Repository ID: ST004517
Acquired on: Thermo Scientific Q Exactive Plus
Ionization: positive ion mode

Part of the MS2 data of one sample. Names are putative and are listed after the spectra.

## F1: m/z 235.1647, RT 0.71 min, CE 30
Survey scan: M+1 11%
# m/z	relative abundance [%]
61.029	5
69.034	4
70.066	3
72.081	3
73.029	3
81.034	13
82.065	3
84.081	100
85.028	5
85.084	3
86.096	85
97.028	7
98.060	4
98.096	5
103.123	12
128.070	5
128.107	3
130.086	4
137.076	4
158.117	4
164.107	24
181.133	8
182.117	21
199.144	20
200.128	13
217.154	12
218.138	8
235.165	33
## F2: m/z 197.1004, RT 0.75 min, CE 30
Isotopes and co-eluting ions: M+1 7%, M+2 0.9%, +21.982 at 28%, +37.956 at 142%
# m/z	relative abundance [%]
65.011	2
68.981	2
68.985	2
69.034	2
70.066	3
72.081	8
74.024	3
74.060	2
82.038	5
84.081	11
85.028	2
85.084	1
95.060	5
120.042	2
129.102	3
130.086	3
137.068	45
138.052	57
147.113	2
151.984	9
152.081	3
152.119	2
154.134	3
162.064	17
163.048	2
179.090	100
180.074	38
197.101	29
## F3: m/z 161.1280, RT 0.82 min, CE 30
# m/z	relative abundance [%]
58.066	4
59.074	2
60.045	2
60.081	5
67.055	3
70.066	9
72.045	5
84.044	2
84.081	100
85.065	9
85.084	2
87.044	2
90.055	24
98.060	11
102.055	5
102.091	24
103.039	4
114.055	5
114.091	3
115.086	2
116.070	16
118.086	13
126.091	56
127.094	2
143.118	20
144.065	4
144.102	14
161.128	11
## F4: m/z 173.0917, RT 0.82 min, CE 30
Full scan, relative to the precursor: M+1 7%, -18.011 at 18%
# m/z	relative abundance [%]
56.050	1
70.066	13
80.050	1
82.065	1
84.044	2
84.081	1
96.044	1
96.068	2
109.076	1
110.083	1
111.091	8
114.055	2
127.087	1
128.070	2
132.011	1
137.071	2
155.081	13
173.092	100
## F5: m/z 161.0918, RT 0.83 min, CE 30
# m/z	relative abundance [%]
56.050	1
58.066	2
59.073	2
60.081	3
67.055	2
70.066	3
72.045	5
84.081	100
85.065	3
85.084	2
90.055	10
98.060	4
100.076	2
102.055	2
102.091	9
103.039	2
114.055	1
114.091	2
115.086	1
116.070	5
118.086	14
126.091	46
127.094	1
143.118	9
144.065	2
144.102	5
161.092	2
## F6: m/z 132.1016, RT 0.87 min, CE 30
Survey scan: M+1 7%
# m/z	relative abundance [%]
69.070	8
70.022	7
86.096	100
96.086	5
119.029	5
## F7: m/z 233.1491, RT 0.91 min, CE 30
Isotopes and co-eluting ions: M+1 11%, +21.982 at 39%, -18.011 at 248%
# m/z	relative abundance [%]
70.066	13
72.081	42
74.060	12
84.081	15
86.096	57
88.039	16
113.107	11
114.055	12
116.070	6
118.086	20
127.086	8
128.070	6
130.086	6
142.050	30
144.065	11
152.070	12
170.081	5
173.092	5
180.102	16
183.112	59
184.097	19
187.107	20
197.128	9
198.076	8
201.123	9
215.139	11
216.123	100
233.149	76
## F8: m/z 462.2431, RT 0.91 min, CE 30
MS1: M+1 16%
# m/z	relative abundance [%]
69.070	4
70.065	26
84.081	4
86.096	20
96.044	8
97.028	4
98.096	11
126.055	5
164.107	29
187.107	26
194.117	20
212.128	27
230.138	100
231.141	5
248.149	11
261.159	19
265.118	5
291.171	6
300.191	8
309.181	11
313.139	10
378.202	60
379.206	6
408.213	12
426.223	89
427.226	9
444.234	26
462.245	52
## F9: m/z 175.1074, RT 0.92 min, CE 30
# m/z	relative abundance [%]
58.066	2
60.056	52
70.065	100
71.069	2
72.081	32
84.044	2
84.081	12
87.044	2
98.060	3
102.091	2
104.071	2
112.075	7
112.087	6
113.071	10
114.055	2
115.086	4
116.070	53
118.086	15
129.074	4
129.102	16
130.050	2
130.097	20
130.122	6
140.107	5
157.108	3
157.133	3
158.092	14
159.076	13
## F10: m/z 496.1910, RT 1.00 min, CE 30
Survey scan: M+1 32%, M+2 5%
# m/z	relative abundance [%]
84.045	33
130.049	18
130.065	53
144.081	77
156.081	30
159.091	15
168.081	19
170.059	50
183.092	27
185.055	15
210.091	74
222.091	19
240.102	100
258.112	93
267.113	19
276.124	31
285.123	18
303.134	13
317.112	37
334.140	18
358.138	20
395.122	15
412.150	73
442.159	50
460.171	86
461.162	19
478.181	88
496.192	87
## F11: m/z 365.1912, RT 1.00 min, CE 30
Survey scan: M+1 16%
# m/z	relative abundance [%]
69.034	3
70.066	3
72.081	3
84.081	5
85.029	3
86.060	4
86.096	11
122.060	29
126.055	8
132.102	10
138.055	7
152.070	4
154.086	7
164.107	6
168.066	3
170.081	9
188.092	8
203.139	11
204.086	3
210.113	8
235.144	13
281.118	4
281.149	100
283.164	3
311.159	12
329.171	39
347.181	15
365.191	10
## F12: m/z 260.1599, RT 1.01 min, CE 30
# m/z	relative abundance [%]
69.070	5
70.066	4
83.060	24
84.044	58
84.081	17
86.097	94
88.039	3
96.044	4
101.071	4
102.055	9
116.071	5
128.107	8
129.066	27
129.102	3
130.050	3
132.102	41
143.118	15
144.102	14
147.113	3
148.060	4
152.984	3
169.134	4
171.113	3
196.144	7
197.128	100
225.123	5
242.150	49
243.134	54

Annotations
F1 (235.1647): Likely formula C10H22N2O4 ([M+H]+, ion C10H23N2O4+). Class: Organooxygen compounds.
Chance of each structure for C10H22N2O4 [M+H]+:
- 1-(5-aminopentylamino)-3,4,5-trihydroxypentan-2-one, NCCCCCNCC(=O)C(O)C(O)CO 39%
- NCCCCCNCC1OC(O)C(O)C1O (in silico) 3%
- none of these 58%
Annotated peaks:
- 61.029: C2H5O2+
- 81.034: C5H5O+
- 84.081: C5H10N+
- 85.028: C4H5O2+
- 86.096: C5H12N+
- 97.028: C5H5O2+
- 98.060: C5H8NO+
- 98.096: C6H12N+
- 103.123: C5H15N2+
- 128.070: C6H10NO2+
- 130.086: C6H12NO2+
- 164.107: C10H14NO+ (H9NO3 lost)
- 181.133: C10H17N2O+ (3 H2O lost)
- 182.117: C10H16NO2+ (2 H2O + NH3 lost)
- 199.144: C10H19N2O2+ (2 H2O lost)
- 200.128: C10H18NO3+ (H2O + NH3 lost)
- 217.154: C10H21N2O3+ (H2O lost)
- 218.138: C10H20NO4+ (NH3 lost)
- 235.165: C10H23N2O4+ (precursor)
F2 (197.1004): Neutral formula C6H14N4O2 ([M+Na]+); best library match Arginine, SMILES N=C(N)NCCCC(N)C(=O)O. Class: Organic acids and derivatives / Carboxylic acids and derivatives.
Annotated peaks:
- 137.068: C5H10N2NaO+ (CH4N2O lost)
- 138.052: C5H9NNaO2+ (CH5N3 lost)
- 179.090: C6H12N4NaO+ (H2O lost)
- 180.074: C6H11N3NaO2+ (NH3 lost)
- 197.101: C6H14N4NaO2+ (precursor)
F3 (161.1280): Composition C7H17N2O2+; not identified further.
Annotated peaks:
- 60.081: C3H10N+
- 70.066: C4H8N+ (C3H9NO2 lost)
- 72.045: C3H6NO+ (C4H11NO lost)
- 84.081: C5H10N+ (C2H7NO2 lost)
- 85.065: C5H9O+ (C2H8N2O lost)
- 90.055: C3H8NO2+ (C4H9N lost)
- 98.060: C5H8NO+ (C2H9NO lost)
- 102.055: C4H8NO2+ (C3H9N lost)
- 102.091: C5H12NO+ (C2H5NO lost)
- 116.070: C5H10NO2+ (C2H7N lost)
- 118.086: C5H12NO2+ (C2H5N lost)
- 126.091: C7H12NO+ (H2O + NH3 lost)
- 143.118: C7H15N2O+ (H2O lost)
- 144.102: C7H14NO2+ (NH3 lost)
- 161.128: C7H17N2O2+ (precursor)
F4 (173.0917): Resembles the [M+H]+ spectrum of Pyroglutamylglycine (O=C(O)CNC(=O)C1CCC(=O)N1, m/z 187.0713); the precursor differs by +H2 -O. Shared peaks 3, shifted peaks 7. Likely C7H12N2O3, observed as [M+H]+. The formula is firmer than the structure.
Annotated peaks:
- 56.050: C3H6N+
- 70.066: C4H8N+
- 82.065: C5H8N+ (C2H5NO3 lost)
- 84.044: C4H6NO+ (C3H7NO2 lost)
- 96.044: C5H6NO+ (C2H7NO2 lost)
- 109.076: C6H9N2+ (CH2O2 + H2O lost)
- 111.091: C6H11N2+ (CH2O3 lost)
- 114.055: C5H8NO2+ (C2H5NO lost)
- 127.087: C6H11N2O+ (CH2O2 lost)
- 128.070: C6H10NO2+ (CH3NO lost)
- 155.081: C7H11N2O2+ (H2O lost)
- 173.092: C7H13N2O3+ (precursor)
F5 (161.0918): Likely formula C6H12N2O3 ([M+H]+, ion C6H13N2O3+). Class: Carboxylic acids and derivatives.
Chance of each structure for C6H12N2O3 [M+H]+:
- beta-Ala-Ala, CC(NC(=O)CCN)C(=O)O 17%
- alanyl-L-alanine, CC(N)C(=O)NC(C)C(=O)O 8%
- none of these 75%
Annotated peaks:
- 72.045: C3H6NO+ (C3H7NO2 lost)
- 84.081: C5H10N+ (CH3NO3 lost)
- 90.055: C3H8NO2+ (C3H5NO lost)
- 98.060: C5H8NO+ (CH5NO2 lost)
- 102.091: C5H12NO+ (CHNO2 lost)
- 116.070: C5H10NO2+ (CH3NO lost)
- 118.086: C5H12NO2+ (HNCO lost)
- 161.092: C6H13N2O3+ (precursor)
F6 (132.1016): Composition C6H14NO2+; not identified further. Class: Carboxylic acids and derivatives. May be an in-source fragment.
Annotated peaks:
- 69.070: C5H9+ (CH5NO2 lost)
- 86.096: C5H12N+ (CH2O2 lost)
F7 (233.1491): Likely formula C10H20N2O4 ([M+H]+, ion C10H21N2O4+).
Chance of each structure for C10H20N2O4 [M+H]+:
- NCCCCNC(CCCC(=O)O)C(=O)O 10%
- NCCCCCNC(CCC(=O)O)C(=O)O (in silico) 5%
- none of these 85%
Annotated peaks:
- 70.066: C4H8N+
- 72.081: C4H10N+
- 74.060: C3H8NO+
- 84.081: C5H10N+
- 86.096: C5H12N+
- 88.039: C3H6NO2+
- 113.107: C6H13N2+
- 114.055: C5H8NO2+
- 116.070: C5H10NO2+
- 118.086: C5H12NO2+
- 127.086: C6H11N2O+
- 128.070: C6H10NO2+
- 130.086: C6H12NO2+
- 144.065: C6H10NO3+ (C4H11NO lost)
- 152.070: C8H10NO2+ (C2H11NO2 lost)
- 170.081: C8H12NO3+ (C2H9NO lost)
- 173.092: C7H13N2O3+ (C3H8O lost)
- 180.102: C10H14NO2+ (2 H2O + NH3 lost)
- 183.112: C9H15N2O2+ (CH6O2 lost)
- 184.097: C9H14NO3+ (CH7NO lost)
- 187.107: C8H15N2O3+ (C2H6O lost)
- 197.128: C10H17N2O2+ (2 H2O lost)
- 201.123: C9H17N2O3+ (CH4O lost)
- 215.139: C10H19N2O3+ (H2O lost)
- 216.123: C10H18NO4+ (NH3 lost)
- 233.149: C10H21N2O4+ (precursor)
F8 (462.2431): Likely formula C20H35N3O9 ([M+H]+, ion C20H36N3O9+). Class: Carboxylic acids and derivatives.
Chance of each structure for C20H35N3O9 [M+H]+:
- CCC(C)C(NCC(=O)C(O)C(O)C(O)CO)C(=O)N1CCCC1C(=O)NC(C)C(=O)O (in silico) 9%
- CC(C)CC(NCC(=O)C(O)C(O)C(O)CO)C(=O)N1CCCC1C(=O)NC(C)C(=O)O (in silico) 9%
- none of these 82%
Annotated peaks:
- 69.070: C5H9+
- 70.065: C4H8N+
- 84.081: C5H10N+
- 86.096: C5H12N+
- 96.044: C5H6NO+
- 97.028: C5H5O2+
- 98.096: C6H12N+
- 126.055: C6H8NO2+
- 164.107: C10H14NO+
- 187.107: C8H15N2O3+
- 194.117: C11H16NO2+
- 212.128: C11H18NO3+
- 230.138: C11H20NO4+
- 248.149: C11H22NO5+
- 300.191: C14H26N3O4+
- 309.181: C16H25N2O4+
- 313.139: C14H21N2O6+
- 378.202: C19H28N3O5+ (CH8O4 lost)
- 408.213: C20H30N3O6+ (3 H2O lost)
- 426.223: C20H32N3O7+ (2 H2O lost)
- 444.234: C20H34N3O8+ (H2O lost)
- 462.245: C20H36N3O9+ (precursor)
F9 (175.1074): Likely formula C7H14N2O3 ([M+H]+, ion C7H15N2O3+). Class: Carboxylic acids and derivatives.
Chance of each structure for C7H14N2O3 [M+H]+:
- Gly-Val, CC(C)C(NC(=O)CN)C(=O)O 49%
- none of these 51%
Annotated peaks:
- 70.065: C4H8N+
- 72.081: C4H10N+
- 84.081: C5H10N+ (C2H5NO3 lost)
- 112.075: C6H10NO+ (CH5NO2 lost)
- 113.071: C5H9N2O+ (C2H6O2 lost)
- 115.086: C5H11N2O+ (C2H4O2 lost)
- 116.070: C5H10NO2+ (C2H5NO lost)
- 118.086: C5H12NO2+ (C2H3NO lost)
- 129.102: C6H13N2O+ (CH2O2 lost)
- 159.076: C6H11N2O3+ (CH4 lost)
F10 (496.1910): Likely formula C22H29N3O10 ([M+H]+, ion C22H30N3O10+). Class: Carboxylic acids and derivatives.
Annotated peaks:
- 84.045: C4H6NO+
- 130.049: C5H8NO3+
- 130.065: C9H8N+
- 144.081: C10H10N+
- 156.081: C11H10N+
- 159.091: C10H11N2+
- 168.081: C12H10N+
- 170.059: C11H8NO+
- 183.092: C12H11N2+
- 185.055: C7H9N2O4+
- 210.091: C14H12NO+
- 222.091: C15H12NO+
- 240.102: C15H14NO2+
- 258.112: C15H16NO3+
- 267.113: C16H15N2O2+
- 285.123: C16H17N2O3+
- 303.134: C16H19N2O4+
- 317.112: C16H17N2O5+
- 334.140: C16H20N3O5+
- 358.138: C18H20N3O5+
- 395.122: C21H19N2O6+
- 412.150: C21H22N3O6+ (CH8O4 lost)
- 442.159: C22H24N3O7+ (3 H2O lost)
- 460.171: C22H26N3O8+ (2 H2O lost)
- 478.181: C22H28N3O9+ (H2O lost)
- 496.192: C22H30N3O10+ (precursor)
F11 (365.1912): Likely formula C15H28N2O8 ([M+H]+, ion C15H29N2O8+). Class: Carboxylic acids and derivatives.
Annotated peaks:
- 84.081: C5H10N+
- 86.060: C4H8NO+
- 86.096: C5H12N+
- 122.060: C7H8NO+
- 126.055: C6H8NO2+
- 132.102: C6H14NO2+
- 138.055: C7H8NO2+
- 154.086: C8H12NO2+
- 164.107: C10H14NO+
- 170.081: C8H12NO3+
- 188.092: C8H14NO4+
- 203.139: C9H19N2O3+
- 235.144: C13H19N2O2+
- 281.149: C14H21N2O4+ (CH8O4 lost)
- 311.159: C15H23N2O5+ (3 H2O lost)
- 329.171: C15H25N2O6+ (2 H2O lost)
- 347.181: C15H27N2O7+ (H2O lost)
- 365.191: C15H29N2O8+ (precursor)
F12 (260.1599): Likely formula C11H21N3O4 ([M+H]+, ion C11H22N3O4+). Class: Carboxylic acids and derivatives.
Chance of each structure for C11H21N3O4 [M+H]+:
- Gln-Ile, CCC(C)C(NC(=O)C(N)CCC(N)=O)C(=O)O 10%
- Gln-Leu, CC(C)CC(NC(=O)C(N)CCC(N)=O)C(=O)O 6%
- none of these 84%
Annotated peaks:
- 69.070: C5H9+
- 70.066: C4H8N+
- 83.060: C4H7N2+
- 84.044: C4H6NO+
- 84.081: C5H10N+
- 86.097: C5H12N+
- 101.071: C4H9N2O+
- 102.055: C4H8NO2+
- 116.071: C5H10NO2+
- 128.107: C7H14NO+
- 129.066: C5H9N2O2+
- 132.102: C6H14NO2+
- 143.118: C7H15N2O+
- 144.102: C7H14NO2+
- 196.144: C10H18N3O+ (CH2O2 + H2O lost)
- 197.128: C10H17N2O2+ (CH5NO2 lost)
- 225.123: C11H17N2O3+ (H2O + NH3 lost)
- 242.150: C11H20N3O3+ (H2O lost)
- 243.134: C11H19N2O4+ (NH3 lost)
